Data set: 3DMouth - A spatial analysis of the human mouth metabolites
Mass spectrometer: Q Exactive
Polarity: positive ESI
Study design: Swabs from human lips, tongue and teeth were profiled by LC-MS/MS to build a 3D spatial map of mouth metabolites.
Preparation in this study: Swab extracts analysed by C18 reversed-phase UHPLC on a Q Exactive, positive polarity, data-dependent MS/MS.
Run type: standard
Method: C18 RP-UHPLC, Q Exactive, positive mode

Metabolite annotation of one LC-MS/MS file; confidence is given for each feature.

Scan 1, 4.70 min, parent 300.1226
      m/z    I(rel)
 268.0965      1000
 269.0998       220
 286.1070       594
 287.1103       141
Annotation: Ion C17H18NO4+, likely [M+H]+ of C17H17NO4; structure open.
Peak formulas, by exact mass: 268.0965 C16H14NO3+; 286.1070 C16H16NO4+
Candidates for C17H17NO4 [M+H]+, with the chance of each: 0.20 COC(=O)c1cc2cc3c4c(c2oc1=O)CCCN4CCC3 (in silico); 0.80 not listed

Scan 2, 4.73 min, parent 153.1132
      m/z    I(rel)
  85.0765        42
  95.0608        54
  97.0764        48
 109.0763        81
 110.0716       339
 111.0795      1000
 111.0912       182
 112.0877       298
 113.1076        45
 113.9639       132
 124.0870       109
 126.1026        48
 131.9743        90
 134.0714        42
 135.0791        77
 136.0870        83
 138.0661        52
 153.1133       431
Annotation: The ion is C7H13N4+.
Peak formulas, by exact mass: 85.0765 C4H9N2+; 95.0608 C5H7N2+; 97.0764 C5H9N2+; 109.0763 C6H9N2+; 110.0716 C5H8N3+; 111.0912 C6H11N2+; 112.0877 C5H10N3+; 113.1076 C6H13N2+; 124.0870 C6H10N3+; 126.1026 C6H12N3+; 136.0870 C7H10N3+; 153.1133 C7H13N4+ precursor

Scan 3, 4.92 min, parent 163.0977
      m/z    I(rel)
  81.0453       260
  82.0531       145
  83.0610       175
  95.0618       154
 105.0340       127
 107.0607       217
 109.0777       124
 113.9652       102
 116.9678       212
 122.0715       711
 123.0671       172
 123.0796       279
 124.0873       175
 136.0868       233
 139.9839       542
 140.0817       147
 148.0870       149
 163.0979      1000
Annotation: The ion is C8H11N4+.
Peak formulas, by exact mass: 81.0453 C4H5N2+; 83.0610 C4H7N2+; 95.0618 C5H7N2+; 107.0607 C6H7N2+; 122.0715 C6H8N3+; 123.0671 C5H7N4+; 123.0796 C6H9N3+•; 124.0873 C6H10N3+; 136.0868 C7H10N3+; 163.0979 C8H11N4+ precursor
